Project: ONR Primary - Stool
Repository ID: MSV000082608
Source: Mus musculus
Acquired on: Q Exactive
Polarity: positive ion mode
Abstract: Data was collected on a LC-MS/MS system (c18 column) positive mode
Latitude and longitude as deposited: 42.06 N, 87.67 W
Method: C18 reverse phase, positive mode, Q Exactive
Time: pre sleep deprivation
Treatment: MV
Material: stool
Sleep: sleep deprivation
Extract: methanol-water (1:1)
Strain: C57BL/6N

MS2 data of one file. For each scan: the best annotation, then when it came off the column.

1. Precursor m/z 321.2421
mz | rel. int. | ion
69.0704 | 270 | C5H9+
81.0700 | 808 | C6H9+
93.0699 | 552 | C7H9+
95.0854 | 999 | C7H11+
105.0697 | 224 | C8H9+
107.0858 | 395 | C8H11+
109.1009 | 539 | C8H13+
119.0857 | 165 | C9H11+
121.1011 | 518 | C9H13+
123.1167 | 470 | C9H15+
125.0599 | 164 | C7H9O2+
133.1013 | 316 | C10H13+
137.0604 | 360 | C8H9O2+
137.0965 | 354 | C9H13O+
147.1177 | 297 | C11H15+
159.1179 | 280 | 
161.0960 | 160 | C11H13O+
165.0911 | 487 | C10H13O2+
303.1602 | 258 | 
303.1955 | 225 | 
303.2302 | 688 | 
321.2423 | 739 | precursor
ID: Ion formula C20H33O3+; adduct and structure open. Retention 4.19 min.

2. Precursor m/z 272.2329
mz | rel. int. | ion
70.0653 | 32 | 
84.0809 | 58 | C5H10N+
86.0601 | 33 | 
100.0756 | 999 | C5H10NO+
106.1320 | 30 | 
131.0492 | 40 | 
156.1380 | 152 | C9H18NO+
255.2074 | 47 | C14H27N2O2+
272.2324 | 801 | precursor
ID: Tentative composition C14H30N3O2+. Retention 1.22 min.

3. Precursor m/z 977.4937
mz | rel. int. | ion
145.1013 | 21 | 
159.1171 | 22 | 
213.1645 | 54 | C16H21+
227.1792 | 34 | 
241.1948 | 22 | 
245.1541 | 34 | 
319.2415 | 46 | C24H31+
337.2537 | 50 | C24H33O+
355.2631 | 999 | C24H35O2+
356.2668 | 132 | 
373.2737 | 710 | C24H37O3+
374.2773 | 96 | 
ID: Ion formula C48H81O16S2+; adduct and structure open. Class: Steroids and steroid derivatives. Retention 4.29 min.
Candidates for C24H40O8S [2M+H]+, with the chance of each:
- Cholic acid 3-sulfate, CC(CCC(=O)O)C1CCC2C3C(O)CC4CC(OS(=O)(=O)O)CCC4(C)C3CC(O)C12C: 13%
- other: 87%

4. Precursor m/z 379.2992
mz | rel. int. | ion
67.0544 | 80 | C5H7+
81.0698 | 280 | C6H9+
95.0856 | 284 | C7H11+
105.0697 | 173 | C8H9+
107.0854 | 172 | C8H11+
109.1010 | 174 | C8H13+
119.0853 | 999 | C9H11+
121.1010 | 165 | C9H13+
133.1009 | 227 | C10H13+
135.1169 | 93 | C10H15+
145.1011 | 258 | C11H13+
147.1170 | 167 | C11H15+
159.1165 | 392 | C12H15+
161.1326 | 201 | C12H17+
171.1167 | 74 | C13H15+
173.1325 | 232 | C13H17+
175.1482 | 72 | C13H19+
185.1330 | 183 | C14H17+
187.1479 | 273 | C14H19+
199.1479 | 82 | C15H19+
201.1635 | 88 | C15H21+
379.3001 | 534 | precursor
ID: Tentative composition C27H39O+. Retention 5.05 min.

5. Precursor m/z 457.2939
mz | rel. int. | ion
69.0704 | 76 | C5H9+
81.0701 | 245 | C6H9+
93.0702 | 146 | C7H9+
95.0854 | 405 | C7H11+
105.0701 | 81 | C8H9+
107.0859 | 229 | C8H11+
109.1016 | 187 | C8H13+
111.0804 | 74 | C7H11O+
119.0861 | 219 | C9H11+
121.1012 | 274 | C9H13+
133.1009 | 251 | C10H13+
135.1174 | 179 | C10H15+
145.1020 | 181 | C11H13+
149.0960 | 999 | C10H13O+
149.1320 | 110 | C11H17+
159.1173 | 231 | C12H15+
161.1331 | 232 | C12H17+
173.1332 | 174 | C13H17+
175.1482 | 80 | C13H19+
187.1484 | 169 | C14H19+
199.1490 | 84 | C15H19+
203.1800 | 69 | C15H23+
ID: Ion formula C28H41O5+; adduct and structure open. Retention 5.53 min.

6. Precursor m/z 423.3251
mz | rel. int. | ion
81.0697 | 347 | C6H9+
93.0700 | 283 | C7H9+
95.0853 | 700 | C7H11+
105.0699 | 337 | C8H9+
107.0855 | 451 | C8H11+
109.1010 | 529 | C8H13+
119.0854 | 415 | C9H11+
121.1010 | 446 | C9H13+
133.1008 | 506 | C10H13+
135.1165 | 286 | C10H15+
145.1009 | 460 | C11H13+
147.1169 | 461 | C11H15+
149.0958 | 508 | C10H13O+
159.1170 | 323 | C12H15+
161.1323 | 280 | C12H17+
173.1319 | 384 | C13H17+
175.1485 | 380 | C13H19+
177.1638 | 252 | 
187.1481 | 430 | C14H19+
189.1633 | 310 | C14H21+
201.1634 | 318 | C15H21+
423.3239 | 999 | precursor
ID: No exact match. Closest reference: enoxolone, CC1(C(=O)O)CCC2(C)CCC3(C)C(=CC(=O)C4C5(C)CCC(O)C(C)(C)C5CCC43C)C2C1 ([M+H-H2O]+ 453.3363), shifted by -30.0106 (-CH2O). Ion formula C29H43O2+. The link is tentative. Retention 5.96 min.

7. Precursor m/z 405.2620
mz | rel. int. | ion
81.0704 | 164 | C6H9+
91.0545 | 54 | C7H7+
93.0702 | 145 | C7H9+
95.0858 | 204 | C7H11+
105.0701 | 61 | C8H9+
107.0858 | 135 | C8H11+
121.1017 | 179 | C9H13+
131.0856 | 70 | C10H11+
133.1017 | 153 | C10H13+
135.1173 | 135 | C10H15+
145.1017 | 79 | C11H13+
147.1174 | 61 | C11H15+
157.1016 | 60 | C12H13+
159.1173 | 213 | C12H15+
171.1175 | 67 | C13H15+
173.0968 | 57 | C12H13O+
173.1336 | 154 | 
177.1279 | 131 | C12H17O+
191.1075 | 75 | C12H15O2+
351.2333 | 143 | 
369.2426 | 169 | C24H33O3+
405.2650 | 999 | precursor
ID: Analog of Bufalin (CC12CCC(O)CC1CCC1C2CCC2(C)C(c3ccc(=O)oc3)CCC12O); mass difference +18.0106, +H2O. Ion formula C24H37O5+. Treat the relationship as a lead only. Retention 5.24 min.

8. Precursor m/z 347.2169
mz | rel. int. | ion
54.9243 | 26 | 
70.0654 | 147 | C4H8N+
72.0813 | 91 | C4H10N+
84.0444 | 32 | 
84.0808 | 999 | C5H10N+
86.0965 | 240 | C5H12N+
110.0711 | 31 | 
116.0708 | 115 | C5H10NO2+
129.1021 | 32 | 
130.0861 | 569 | C6H12NO2+
158.1176 | 144 | C8H16NO2+
218.1388 | 132 | C10H20NO4+
287.1958 | 436 | C14H27N2O4+
294.7741 | 36 | 
347.2183 | 611 | precursor
ID: Likely formula C16H30N2O6 ([M+H]+, ion C16H31N2O6+). Class: Carboxylic acids and derivatives. Retention 0.59 min.

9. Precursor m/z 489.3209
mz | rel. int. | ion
81.0700 | 215 | C6H9+
95.0855 | 437 | C7H11+
104.1070 | 300 | 
107.0857 | 255 | C8H11+
109.1012 | 267 | C8H13+
119.0852 | 204 | C9H11+
121.1013 | 345 | C9H13+
133.1012 | 342 | C10H13+
145.1010 | 214 | C11H13+
147.1170 | 218 | C11H15+
149.1324 | 306 | C11H17+
159.1171 | 194 | C12H15+
161.1325 | 226 | C12H17+
171.1165 | 225 | C13H15+
175.1482 | 381 | C13H19+
177.1637 | 999 | C13H21+
187.1481 | 116 | C14H19+
189.1635 | 450 | C14H21+
193.1587 | 341 | C13H21O+
203.1069 | 250 | C13H15O2+
425.3049 | 117 | C28H41O3+
431.2181 | 115 | 
ID: Ion formula C29H45O6+; adduct and structure open. Retention 5.65 min.

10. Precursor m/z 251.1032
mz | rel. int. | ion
73.8964 | 44 | 
81.1086 | 49 | 
84.0808 | 104 | C5H10N+
119.9134 | 52 | 
123.0917 | 246 | C7H11N2+
163.0870 | 112 | C9H11N2O+
205.0971 | 216 | C11H13N2O2+
207.0758 | 380 | C10H11N2O3+
233.0925 | 999 | C12H13N2O3+
245.0001 | 59 | 
251.1038 | 806 | precursor
ID: Ion formula C12H15N2O4+; adduct and structure open. Retention 1.33 min.

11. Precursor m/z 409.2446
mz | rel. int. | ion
70.0653 | 986 | C4H8N+
71.0585 | 51 | 
81.0334 | 49 | C5H5O+
84.0807 | 438 | C5H10N+
86.0598 | 50 | C4H8NO+
86.0966 | 77 | C5H12N+
98.0601 | 115 | C5H8NO+
100.0760 | 75 | C5H10NO+
116.0709 | 337 | C5H10NO2+
117.0336 | 54 | C8H5O+
122.0719 | 65 | C6H8N3+
126.0546 | 160 | C6H8NO2+
130.0863 | 71 | C6H12NO2+
136.0399 | 75 | C7H6NO2+
166.0729 | 194 | C8H10N2O2+•
167.1185 | 67 | C9H15N2O+
169.0486 | 49 | C8H9O4+
195.1131 | 111 | C10H15N2O2+
197.1288 | 273 | C10H17N2O2+
213.1232 | 997 | C10H17N2O3+
310.1754 | 999 | C15H24N3O4+
409.2494 | 114 | 
ID: Likely formula C20H32N4O5 ([M+H]+, ion C20H33N4O5+). Class: Polypeptides. Retention 0.55 min.
Candidates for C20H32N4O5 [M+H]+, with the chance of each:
- CC(C)C(N)C(=O)N1CCCC1C(=O)N1CCCC1C(=O)N1CCCC1C(=O)O (in silico): 22%
- other: 78%

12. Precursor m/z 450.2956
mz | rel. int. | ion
67.0545 | 26 | 
81.0700 | 59 | C6H9+
83.0604 | 43 | C4H7N2+
93.0698 | 26 | C7H9+
95.0603 | 88 | C5H7N2+
95.0856 | 46 | C7H11+
105.0696 | 20 | C8H9+
107.0852 | 23 | C8H11+
109.1012 | 24 | C8H13+
110.0712 | 683 | C5H8N3+
112.0869 | 73 | C5H10N3+
121.1010 | 26 | C9H13+
133.1011 | 22 | C10H13+
145.1018 | 18 | C11H13+
156.0768 | 339 | C6H10N3O2+
157.1014 | 21 | C12H13+
199.1481 | 22 | C15H19+
404.2909 | 224 | C23H38N3O3+
405.2856 | 34 | 
406.3072 | 31 | C23H40N3O3+
450.2957 | 999 | precursor
ID: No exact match. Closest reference: a known compound, CC12CCC(O)CC1CCC1C2C(O)CC2(C)C1CCC2(O)C(CO)NC(Cc1cnc[nH]1)C(=O)O ([M+H]+ 506.3225), shifted by -56.0262 (-C3H4O). Formula C24H39N3O5, [M+H]+. The scaffold is a hypothesis. Retention 3.91 min.

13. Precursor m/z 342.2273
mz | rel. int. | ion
70.0655 | 999 | C4H8N+
81.0699 | 165 | C6H9+
84.0809 | 923 | C5H10N+
86.0967 | 251 | C5H12N+
97.0649 | 145 | C6H9O+
115.0364 | 167 | 
116.0709 | 186 | C5H10NO2+
122.0712 | 168 | 
128.0710 | 166 | C6H10NO2+
130.0864 | 174 | C6H12NO2+
164.0701 | 122 | C9H10NO2+
212.0931 | 146 | 
232.9487 | 124 | 
241.0748 | 143 | 
251.1247 | 167 | 
259.0846 | 454 | 
264.1957 | 154 | C16H26NO2+
282.2047 | 175 | 
283.1192 | 158 | 
301.0963 | 438 | 
324.2174 | 877 | C18H30NO4+
342.2291 | 876 | precursor
ID: Ion formula C18H32NO5+; adduct and structure open. Retention 2.90 min.

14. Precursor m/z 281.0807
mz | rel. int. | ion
107.0490 | 999 | C7H7O+
108.0524 | 21 | 
131.0491 | 20 | 
133.0647 | 294 | C9H9O+
145.0646 | 216 | C10H9O+
159.0804 | 51 | 
161.0596 | 239 | C10H9O2+
175.0750 | 26 | 
187.0752 | 354 | 
221.0963 | 35 | 
235.1115 | 51 | 
237.0908 | 26 | 
239.1064 | 116 | 
245.0955 | 21 | 
263.1062 | 381 | 
ID: Ion formula C17H13O4+; adduct and structure open. Retention 3.24 min.

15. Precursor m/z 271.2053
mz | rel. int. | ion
81.0700 | 88 | C6H9+
84.0808 | 84 | 
93.0700 | 79 | C7H9+
95.0854 | 75 | C7H11+
105.0699 | 87 | C8H9+
107.0853 | 89 | C8H11+
109.1010 | 63 | C8H13+
133.1007 | 70 | C10H13+
135.1166 | 95 | C10H15+
145.1011 | 114 | C11H13+
147.1163 | 66 | C11H15+
157.1014 | 92 | C12H13+
159.1168 | 211 | C12H15+
161.1322 | 91 | C12H17+
171.1165 | 90 | C13H15+
189.1273 | 106 | C13H17O+
197.1322 | 100 | C15H17+
211.1476 | 74 | C16H19+
213.1636 | 93 | C16H21+
227.1794 | 90 | C17H23+
253.1950 | 494 | C19H25+
271.2048 | 999 | precursor
ID: [M+H-H2O]+, C19H28O2, CC12CCC3C(CC=C4CC(O)CCC43C)C1CCC2=O, Dehydroepiandrosterone [level 2]. Class: Lipids and lipid-like molecules / Steroids and steroid derivatives. Retention 2.91 min.

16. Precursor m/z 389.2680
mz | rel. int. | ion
81.0699 | 120 | 
93.0698 | 103 | 
95.0855 | 197 | C7H11+
107.0854 | 137 | C8H11+
119.0855 | 114 | C9H11+
121.1012 | 114 | C9H13+
133.1012 | 113 | C10H13+
145.1011 | 143 | C11H13+
147.1166 | 145 | C11H15+
157.1013 | 169 | C12H13+
159.1170 | 157 | C12H15+
173.1325 | 119 | C13H17+
175.1116 | 130 | C12H15O+
197.1330 | 109 | C15H17+
211.1479 | 124 | C16H19+
227.1428 | 156 | C16H19O+
229.1588 | 158 | C16H21O+
317.2263 | 123 | C24H29+
335.2365 | 429 | C24H31O+
353.2475 | 999 | C24H33O2+
371.2581 | 730 | C24H35O3+
389.2695 | 426 | precursor
ID: Putatively 3alpha,6beta,7beta,12alpha-Tetrahydroxy-5beta-cholan-24-oic Acid (C24H40O6, [M+H-2H2O]+): CC(CCC(=O)O)C1CCC2C3C(O)C(O)C4CC(O)CCC4(C)C3CC(O)C12C. Class: Lipids and lipid-like molecules > Steroids and steroid derivatives. Retention 4.35 min.

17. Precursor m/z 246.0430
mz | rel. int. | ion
69.0337 | 215 | C4H5O+
70.0652 | 417 | C4H8N+
72.0808 | 226 | 
81.0338 | 238 | C5H5O+
84.0444 | 148 | C4H6NO+
84.0809 | 370 | C5H10N+
85.0284 | 152 | C4H5O2+
86.0601 | 118 | C4H8NO+
86.0966 | 118 | 
100.0755 | 433 | C5H10NO+
101.0595 | 135 | C5H9O2+
116.0706 | 280 | C5H10NO2+
126.0368 | 214 | C6H8NS+
132.0113 | 331 | C4H6NO2S+
154.0324 | 354 | C7H8NOS+
172.0430 | 379 | C7H10NO2S+
182.0268 | 123 | C8H8NO2S+
188.0013 | 116 | C6H6NO4S+
200.0371 | 999 | C8H10NO3S+
200.1281 | 320 | 
228.0327 | 135 | C9H10NO4S+
246.0430 | 939 | precursor
ID: C9H12NO5S+ fits the precursor and fragments; [M+H]+ of C9H11NO5S. Structure not assigned. Retention 0.59 min.

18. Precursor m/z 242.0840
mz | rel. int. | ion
61.0112 | 59 | C2H5S+
84.0805 | 164 | C5H10N+
87.0264 | 110 | C4H7S+
105.0366 | 43 | C4H9OS+
110.0602 | 92 | C6H8NO+
133.0317 | 999 | C5H9O2S+
196.0782 | 50 | C10H14NOS+
242.0839 | 283 | precursor
ID: Likely formula C11H15NO3S ([M+H]+, ion C11H16NO3S+). Retention 1.00 min.
Candidates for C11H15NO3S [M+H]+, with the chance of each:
- CSCCC(Nc1ccc(O)cc1)C(=O)O (in silico): 19%
- other: 81%

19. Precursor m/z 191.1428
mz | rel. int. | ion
79.0545 | 83 | C6H7+
81.0700 | 146 | C6H9+
91.0540 | 114 | C7H7+
93.0698 | 172 | C7H9+
95.0855 | 188 | C7H11+
103.0540 | 81 | C8H7+
105.0699 | 185 | C8H9+
107.0855 | 335 | C8H11+
119.0855 | 181 | C9H11+
121.1010 | 179 | C9H13+
131.0855 | 342 | C10H11+
133.1010 | 103 | C10H13+
135.0805 | 92 | C9H11O+
135.1167 | 104 | C10H15+
145.1012 | 278 | C11H13+
147.1169 | 185 | C11H15+
149.1325 | 119 | C11H17+
163.1119 | 73 | C11H15O+
163.1479 | 156 | C12H19+
173.0960 | 75 | 
173.1326 | 532 | C13H17+
191.1429 | 999 | precursor
ID: Level 3: related to the [M+H-2H2O]+ ion of Dihydrojasmonic Acid, CCCCCC1C(=O)CCC1CC(=O)O, with +CH2 (+14.0157 Da). Ion formula C13H19O+. Likely change: one more CH2 (methylated form or homolog). Treat the relationship as a lead only. Retention 4.66 min.

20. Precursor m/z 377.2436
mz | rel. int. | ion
70.0654 | 25 | 
72.0809 | 21 | 
84.0809 | 999 | C5H10N+
85.0843 | 23 | 
86.0966 | 61 | C5H12N+
109.0647 | 20 | 
121.0648 | 40 | 
126.0218 | 21 | 
130.0862 | 430 | C6H12NO2+
230.1538 | 517 | C15H20NO+
231.1584 | 21 | 
248.1645 | 486 | C15H22NO2+
332.2213 | 127 | C20H30NO3+
377.2448 | 791 | precursor
ID: Formula only (level 4): C21H32N2O4, [M+H]+. Retention 2.93 min.

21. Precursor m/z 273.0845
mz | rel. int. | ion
70.0653 | 114 | C4H8N+
84.0809 | 84 | C5H10N+
100.0755 | 996 | C5H10NO+
112.8481 | 59 | 
140.9883 | 58 | 
142.1227 | 376 | 
156.1379 | 92 | 
181.9079 | 58 | 
273.0845 | 999 | precursor
ID: Ion formula C12H14N2NaO4+; adduct and structure open. Another ion of the same compound would help confirm this. Retention 1.32 min.

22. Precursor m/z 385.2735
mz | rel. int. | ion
81.0699 | 141 | 
95.0854 | 160 | C7H11+
101.0596 | 117 | 
109.1010 | 145 | C8H13+
119.0852 | 104 | C9H11+
121.1009 | 193 | C9H13+
133.1014 | 100 | C10H13+
135.1168 | 102 | C10H15+
145.1013 | 183 | C11H13+
147.1168 | 111 | C11H15+
159.1163 | 109 | C12H15+
171.1169 | 99 | C13H15+
173.1322 | 126 | C13H17+
185.1320 | 57 | C14H17+
199.1486 | 55 | C15H19+
211.1479 | 98 | C16H19+
247.1693 | 107 | C16H23O2+
251.1801 | 114 | C19H23+
266.2037 | 178 | C20H26+•
367.2626 | 853 | C25H35O2+
368.2674 | 119 | 
385.2730 | 999 | precursor
ID: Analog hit: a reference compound | CC(C=CC(=O)O)C1CCC2C3C(O)CC4CC(O)CCC4(C)C3CCC12C | [M+H-H2O]+ | delta +12.0000 | +C. That gives C25H37O3+. The link is tentative. Retention 5.03 min.

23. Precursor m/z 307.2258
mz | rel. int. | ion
57.0703 | 156 | C4H9+
67.0545 | 324 | C5H7+
69.0701 | 107 | C5H9+
81.0700 | 453 | C6H9+
83.0855 | 104 | C6H11+
85.0649 | 265 | C5H9O+
93.0698 | 155 | C7H9+
95.0492 | 232 | C6H7O+
95.0855 | 401 | C7H11+
105.0698 | 151 | C8H9+
107.0852 | 138 | C8H11+
109.1012 | 102 | C8H13+
119.0856 | 140 | C9H11+
121.1011 | 119 | C9H13+
133.1011 | 325 | C10H13+
135.1167 | 106 | C10H15+
137.0960 | 999 | C9H13O+
145.1012 | 136 | C11H13+
151.1117 | 110 | C10H15O+
163.1119 | 118 | C11H15O+
275.2011 | 554 | 
307.2273 | 422 | precursor
ID: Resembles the [M+H]+ spectrum of FA 18:4 (m/z 277.2162); the precursor differs by +CH2O. That gives C19H30O3 ([M+H]+). The scaffold is a hypothesis. Retention 6.29 min.
